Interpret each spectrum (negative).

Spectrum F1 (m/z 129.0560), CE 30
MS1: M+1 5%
[59.0142,100] "C2H3O2- (loss of C4H6O)", [129.0565,85] "C6H9O3- (precursor)", [57.0349,58] "C3H5O- (loss of C3H4O2)", [85.0298,49] "C4H5O2- (loss of C2H4O)"
Result: Ion formula C6H9O3-; adduct and structure open. (p = 1.00). RT 0.1 min.

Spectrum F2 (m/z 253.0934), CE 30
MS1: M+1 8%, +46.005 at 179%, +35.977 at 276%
[101.0248,100] "C4H5O3- (loss of C5H12O5)", [89.0247,94] "C3H5O3- (loss of C6H12O5)", [59.0140,72] "C2H3O2- (loss of C7H14O6)", [253.0928,51] "C9H17O8- (precursor)", [113.0246,41] "C5H5O3- (loss of C4H12O5)", [119.0356,36] "C4H7O4- (loss of C5H10O4)", [71.0143,30] "C3H3O2- (loss of C6H14O6)", [161.0459,27] "C6H9O5- (loss of C3H8O3)", [83.0142,10] "C4H3O2- (loss of C5H14O6)", [179.0563,10] "C6H11O6- (loss of C3H6O2)"
Result: Ion formula C9H17O8-; adduct and structure open. Class: Glycerolipids. (p = 1.00). RT 0.8 min.

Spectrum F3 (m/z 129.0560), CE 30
[44.9984,100] "CHO2- (loss of C5H8O)", [129.0565,16] "C6H9O3- (precursor)", [59.0140,9] "C2H3O2- (loss of C4H6O)", [57.0349,8] "C3H5O- (loss of C3H4O2)", [116.1336,8]
Result: Ion formula C6H9O3-; adduct and structure open. (p = 1.00). RT 1.0 min.

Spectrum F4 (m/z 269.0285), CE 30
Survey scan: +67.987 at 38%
[201.0406,100] "C8H9O6- (loss of CHNaO2)", [82.9307,25], [188.9183,23], [130.0827,22], [188.0522,21]
Result: Ion formula C9H10NaO8-; adduct and structure open. This ion alone may not settle the call. (p = 0.92). RT 0.5 min.

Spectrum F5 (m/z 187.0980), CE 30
[125.0981,100] "C8H13O- (loss of CH2O3)", [143.0725,39] "C7H11O3- (loss of C2H4O)", [85.0301,39] "C4H5O2- (loss of C5H10O2)", [187.0978,31] "C9H15O4- (precursor)", [125.0609,28] "C7H9O2- (loss of C2H6O2)", [125.0875,28]
Result: C9H15O4-; most likely C9H16O4 as [M-H]-. No structure assigned. (p = 0.90). RT 0.6 min.
Candidates for C9H16O4 [M-H]-, with the chance of each: Azelaic acid, O=C(O)CCCCCCCC(=O)O: 0.28 | not listed: 0.72

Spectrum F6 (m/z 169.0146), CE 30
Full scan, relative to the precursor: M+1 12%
[125.0246,100] "C6H5O3- (loss of CO2)", [169.0144,78] "C7H5O5- (precursor)", [141.1666,13], [152.1768,13], [117.9727,12], [157.8342,12]
Result: C7H5O5-; most likely C7H6O5 as [M-H]-. No structure assigned. (p = 0.97). RT 0.0 min.
Candidates for C7H6O5 [M-H]-, with the chance of each: Phloroglucinol carboxylic acid, O=C(O)c1c(O)cc(O)cc1O: 0.30 | Gallic acid, O=C(O)c1cc(O)c(O)c(O)c1: 0.12 | 5-hydroxy-2-methyl-4-oxopyran-3-carboxylic acid, Cc1occ(O)c(=O)c1C(=O)O: 0.03 | not listed: 0.55

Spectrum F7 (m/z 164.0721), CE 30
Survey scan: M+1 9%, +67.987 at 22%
[147.0457,100] "C9H7O2- (loss of NH3)", [121.0295,74] "C7H5O2- (loss of C2H5N)", [164.0725,66] "C9H10NO2- (precursor)", [72.0095,32] "C2H2NO2- (loss of C7H8)", [155.0178,18], [110.9856,16], [61.0090,15]
Result: Best structure, with high confidence: Phenylalanine, NC(Cc1ccccc1)C(=O)O (C9H11NO2, [M-H]-). (p = 0.93). RT 1.2 min.
Candidates for C9H11NO2 [M-H]-, with the chance of each: Phenylalanine, NC(Cc1ccccc1)C(=O)O: 0.93 | not listed: 0.07

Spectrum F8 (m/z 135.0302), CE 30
[75.0090,100] "C2H3O3- (loss of C2H4O2)", [135.0303,97] "C4H7O5- (precursor)", [99.9263,13]
Result: Ion formula C4H7O5-; adduct and structure open. (p = 1.00). RT 0.7 min.

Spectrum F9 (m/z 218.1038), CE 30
[88.0406,100] "C3H6NO2- (loss of C6H10O3)", [146.0830,50] "C6H12NO3- (loss of C3H4O2)", [71.0144,29] "C3H3O2- (loss of C6H13NO3)", [89.0251,27] "C3H5O3- (loss of C6H11NO2)", [59.0140,19] "C2H3O2- (loss of C7H13NO3)", [65.9479,13]
Result: Ion formula C9H16NO5-; adduct and structure open. (p = 1.00). RT 0.8 min.

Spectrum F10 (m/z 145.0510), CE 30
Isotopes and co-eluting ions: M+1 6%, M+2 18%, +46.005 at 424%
[145.0514,100] "C6H9O4- (precursor)", [101.0620,50] "C5H9O2- (loss of CO2)", [71.9855,37], [128.9871,36]
Result: Ion formula C6H9O4-; adduct and structure open. (p = 1.00). RT 1.2 min.

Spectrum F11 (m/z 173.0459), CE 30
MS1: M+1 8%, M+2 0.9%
[129.0561,100] "C6H9O3- (loss of CO2)", [173.0459,97] "C7H9O5- (precursor)", [111.0455,84] "C6H7O2- (loss of CH2O3)", [85.0298,43] "C4H5O2- (loss of C3H4O3)", [129.0197,39] "C5H5O4- (loss of C2H4O)", [85.0662,20] "C5H9O- (loss of C2O4)", [59.0140,20] "C2H3O2- (loss of C5H6O3)", [145.0511,18] "C6H9O4- (loss of CO)", [101.0247,18] "C4H5O3- (loss of C3H4O2)", [154.9480,17]
Result: Ion formula C7H9O5-; adduct and structure open. (p = 1.00). RT 1.1 min.

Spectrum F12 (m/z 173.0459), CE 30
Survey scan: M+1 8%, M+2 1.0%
[173.0459,100] "C7H9O5- (precursor)", [129.0561,95] "C6H9O3- (loss of CO2)", [111.0455,90] "C6H7O2- (loss of CH2O3)", [85.0297,46] "C4H5O2- (loss of C3H4O3)", [154.9477,46], [129.0197,39] "C5H5O4- (loss of C2H4O)", [101.0247,20] "C4H5O3- (loss of C3H4O2)", [85.0662,19] "C5H9O- (loss of C2O4)", [145.0511,18] "C6H9O4- (loss of CO)", [59.0140,14] "C2H3O2- (loss of C5H6O3)"
Result: Ion formula C7H9O5-; adduct and structure open. (p = 1.00). RT 1.8 min.

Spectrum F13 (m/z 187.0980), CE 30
[187.0979,100] "C9H15O4- (precursor)", [125.0977,86] "C8H13O- (loss of CH2O3)", [85.0298,57] "C4H5O2- (loss of C5H10O2)", [99.0819,56] "C6H11O- (loss of C3H4O3)", [143.0722,52] "C7H11O3- (loss of C2H4O)", [104.1385,51], [124.1073,42], [58.9539,41]
Result: C9H15O4-; most likely C9H16O4 as [M-H]-. No structure assigned. (p = 0.96). RT 1.2 min.
Candidates for C9H16O4 [M-H]-, with the chance of each: Azelaic acid, O=C(O)CCCCCCCC(=O)O: 0.35 | not listed: 0.65

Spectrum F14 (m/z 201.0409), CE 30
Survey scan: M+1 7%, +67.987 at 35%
[201.0403,100] "C8H9O6- (precursor)", [111.0092,77] "C5H3O3- (loss of C3H6O3)", [96.1348,18], [51.0282,18]
Result: Ion formula C8H9O6-; adduct and structure open. (p = 0.97). RT 0.5 min.
Candidates for C8H10O6 [M-H]-, with the chance of each: 6,9-dihydroxy-2,3,6,9-tetrahydro-1,4-dioxecine-5,10-dione, O=C1OCCOC(=O)C(O)C=CC1O: 0.14 | Ethyl aconitate, CCOC(=O)C=C(CC(=O)O)C(=O)O: 0.05 | 2-[2-(2-ethoxy-2-oxoethyl)-3-oxooxiran-2-yl]acetic acid, CCOC(=O)CC1(CC(=O)O)OC1=O: 0.04 | not listed: 0.77

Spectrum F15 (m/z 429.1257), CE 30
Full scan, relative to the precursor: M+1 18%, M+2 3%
[429.1259,100] "C15H25O14- (precursor)", [221.0676,47] "C8H13O7-", [179.0582,16], [155.0268,14], [71.0144,12] "C3H3O2-"
Result: Ion formula C15H25O14-; adduct and structure open. (p = 0.95). RT 0.7 min.

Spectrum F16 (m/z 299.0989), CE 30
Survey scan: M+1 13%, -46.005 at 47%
[253.0928,100] "C9H17O8- (loss of CH2O2)", [101.0248,30] "C4H5O3- (loss of C6H14O7)", [161.0465,28] "C6H9O5- (loss of C4H10O5)", [89.0247,26] "C3H5O3-", [59.0141,15] "C2H3O2-", [113.0249,13] "C5H5O3- (loss of C5H14O7)", [119.0355,12] "C4H7O4- (loss of C6H12O6)", [168.1614,11]
Result: Ion formula C10H19O10-; adduct and structure open. Class: Glycerolipids. (p = 1.00). RT 0.8 min.

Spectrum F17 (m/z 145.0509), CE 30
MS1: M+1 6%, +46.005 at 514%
[145.0511,100] "C6H9O4- (precursor)", [57.0348,48] "C3H5O- (loss of C3H4O3)", [101.0611,42] "C5H9O2- (loss of CO2)", [127.0403,31] "C6H7O3- (loss of H2O)", [100.9264,30], [83.0505,17] "C5H7O- (loss of CH2O3)", [71.0506,15] "C4H7O- (loss of C2H2O3)", [43.0191,15] "C2H3O- (loss of C4H6O3)", [101.0249,12] "C4H5O3- (loss of C2H4O)", [100.9340,11]
Result: Ion formula C6H9O4-; adduct and structure open. (p = 1.00). RT 0.3 min.

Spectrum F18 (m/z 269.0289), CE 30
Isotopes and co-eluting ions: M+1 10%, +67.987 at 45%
[201.0411,100] "C8H9O6- (loss of CHNaO2)", [258.1602,35], [111.0087,34] "C5H3O3- (loss of C4H7NaO5)", [80.9345,27], [77.1068,26], [141.1786,25]
Result: Ion formula C9H10NaO8-; adduct and structure open. This ion alone may not settle the call. (p = 0.91). RT 0.1 min.

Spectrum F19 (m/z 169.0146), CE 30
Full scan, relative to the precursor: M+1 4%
[125.0248,100] "C6H5O3- (loss of CO2)", [169.0149,74] "C7H5O5- (precursor)", [96.9604,43], [146.1565,15], [108.9949,13]
Result: Ion formula C7H5O5-; adduct and structure open. (p = 1.00). RT 0.7 min.

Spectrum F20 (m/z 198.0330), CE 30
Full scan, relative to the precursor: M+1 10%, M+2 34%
[181.0066,100] "C9H6ClO2- (loss of NH3)", [72.0093,51] "C2H2NO2- (loss of C7H7Cl)", [198.0332,33] "C9H9ClNO2- (precursor)", [125.0167,30] "C7H6Cl- (loss of C2H3NO2)", [137.0167,19] "C8H6Cl- (loss of CH3NO2)", [162.0564,13] "C9H8NO2- (loss of HCl)", [118.0665,5] "C8H8N- (loss of CHClO2)"
Result: Ion formula C9H9ClNO2-; adduct and structure open. Class: Carboxylic acids and derivatives. (p = 1.00). RT 1.8 min.

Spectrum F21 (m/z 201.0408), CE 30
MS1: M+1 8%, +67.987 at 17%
[201.0408,100] "C8H9O6- (precursor)", [111.0090,83] "C5H3O3- (loss of C3H6O3)", [183.0032,42], [72.0094,20], [59.0141,15] "C2H3O2- (loss of C6H6O4)", [139.0143,13], [127.0142,13], [184.0075,13], [129.0197,12] "C5H5O4- (loss of C3H4O2)", [109.0298,8] "C6H5O2- (loss of C2H4O4)"
Result: Ion formula C8H9O6-; adduct and structure open. (p = 0.98). RT 1.7 min.

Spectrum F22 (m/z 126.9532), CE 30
[126.9533,100] "CH3O3S2- (precursor)", [80.9654,54] "HO3S- (loss of CH2S)", [79.9576,35], [59.0139,6], [41.9987,5], [45.0734,4]
Result: CH3O3S2-; most likely CH4O3S2 as [M-H]-. No structure assigned. (p = 0.97). RT 0.8 min.
Candidates for CH4O3S2 [M-H]-, with the chance of each: sulfanylmethanesulfonic acid, O=S(=O)(O)CS: 0.38 | sulfosulfanylmethane, CSS(=O)(=O)O: 0.37 | not listed: 0.25

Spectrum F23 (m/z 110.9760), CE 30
[110.9761,100] "CH3O4S- (precursor)", [79.9578,2], [41.9986,1], [80.9651,1] "HO3S- (loss of CH2O)", [95.0321,1]
Result: CH3O4S-; most likely CH4O4S as [M-H]-. No structure assigned. (p = 1.00). RT 0.8 min.
Candidates for CH4O4S [M-H]-, with the chance of each: Hydroxymethanesulfonic acid, O=S(=O)(O)CO: 0.33 | Methyl bisulfate, COS(=O)(=O)O: 0.26 | not listed: 0.41

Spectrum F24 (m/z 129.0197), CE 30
[59.0140,100] "C2H3O2- (loss of C3H2O2)", [85.0663,85], [85.0302,80] "C4H5O2- (loss of CO2)", [57.0346,46] "C3H5O- (loss of C2O3)", [44.9983,44] "CHO2- (loss of C4H4O2)", [52.9820,36], [111.0455,36]
Result: C5H5O4-; most likely C5H6O4 as [M-H]-. No structure assigned. (p = 0.96). RT 1.3 min.
Candidates for C5H6O4 [M-H]-, with the chance of each: Itaconic acid, C=C(CC(=O)O)C(=O)O: 0.19 | Acetylpyruvic acid, CC(=O)CC(=O)C(=O)O: 0.09 | 3-hydroxy-3-methyloxolane-2,5-dione, CC1(O)CC(=O)OC1=O: 0.04 | O=C1CCC(C(=O)O)O1: 0.04 | not listed: 0.64

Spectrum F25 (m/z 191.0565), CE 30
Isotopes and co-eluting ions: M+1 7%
[173.0459,100] "C7H9O5- (loss of H2O)", [129.0198,86] "C5H5O4- (loss of C2H6O2)", [191.0566,62] "C7H11O6- (precursor)", [129.0560,39] "C6H9O3- (loss of CH2O3)", [101.0247,35] "C4H5O3- (loss of C3H6O3)", [85.0299,19] "C4H5O2- (loss of C3H6O4)", [103.0408,16] "C4H7O3- (loss of C3H4O3)", [145.0514,13] "C6H9O4- (loss of CH2O2)", [57.0347,12] "C3H5O- (loss of C4H6O5)", [89.0248,9] "C3H5O3- (loss of C4H6O3)"
Result: Ion formula C7H11O6-; adduct and structure open. (p = 1.00). RT 0.8 min.

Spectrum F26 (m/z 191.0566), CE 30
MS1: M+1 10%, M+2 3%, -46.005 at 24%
[173.0460,100] "C7H9O5- (loss of H2O)", [129.0196,94] "C5H5O4- (loss of C2H6O2)", [191.0568,83] "C7H11O6- (precursor)", [129.0564,38] "C6H9O3- (loss of CH2O3)", [101.0248,37] "C4H5O3- (loss of C3H6O3)", [85.0297,16] "C4H5O2- (loss of C3H6O4)", [111.0457,14] "C6H7O2- (loss of CH4O4)", [103.0403,13] "C4H7O3- (loss of C3H4O3)", [147.0316,10]
Result: Ion formula C7H11O6-; adduct and structure open. (p = 1.00). RT 0.4 min.

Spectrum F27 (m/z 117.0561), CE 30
[117.0561,100] "C5H9O3- (precursor)", [71.0504,58] "C4H7O- (loss of CH2O2)", [59.0139,40] "C2H3O2- (loss of C3H6O)", [73.0297,36] "C3H5O2- (loss of C2H4O)", [99.0087,12], [74.0251,10], [99.9258,10], [98.1044,8]
Result: Ion formula C5H9O3-; adduct and structure open. Class: Fatty Acyls. (p = 1.00). RT 0.8 min.

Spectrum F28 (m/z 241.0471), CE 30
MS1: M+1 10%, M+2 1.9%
[111.0203,100] "C4H3N2O2- (loss of C5H6O4)", [241.0482,7] "C9H9N2O6- (precursor)", [129.0198,4] "C5H5O4- (loss of C4H4N2O2)"
Result: Ion formula C9H9N2O6-; adduct and structure open. Class: Diazines. (p = 0.99). RT 0.8 min.

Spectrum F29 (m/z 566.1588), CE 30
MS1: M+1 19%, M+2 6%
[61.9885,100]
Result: Level 4: C18H32NO19-. RT 0.8 min.

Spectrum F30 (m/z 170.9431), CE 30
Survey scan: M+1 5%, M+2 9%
[88.9705,100] "C2HO2S- (loss of H2O3S)", [80.9658,12] "HO3S- (loss of C2H2O2S)", [127.0772,11], [170.9433,11] "C2H3O5S2- (precursor)", [90.9864,9] "C2H3O2S- (loss of SO3)", [57.0577,7]
Result: C2H3O5S2-; most likely C2H4O5S2 as [M-H]-. No structure assigned. (p = 0.99). RT 0.7 min.
Candidates for C2H4O5S2 [M-H]-, with the chance of each: 2-sulfosulfanylacetic acid, O=C(O)CSS(=O)(=O)O: 0.14 | O=C(S)C(O)S(=O)(=O)O (in silico): 0.13 | 2-sulfanyl-2-sulfoacetic acid, O=C(O)C(S)S(=O)(=O)O: 0.07 | not listed: 0.66

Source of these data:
Acquired on: Thermo Orbitrap Exploris 120
Sample: material: sterilized milk culture; strain: isolate CR2; treatment: thermophilic isolate inoculated, 55 C for 48 hours; method: negative ion mode; group: thermophile; chromatography: Reversed phase; ACQUITY UPLC HSS T3 (150 x 2.1mm,1.8um)
Dataset: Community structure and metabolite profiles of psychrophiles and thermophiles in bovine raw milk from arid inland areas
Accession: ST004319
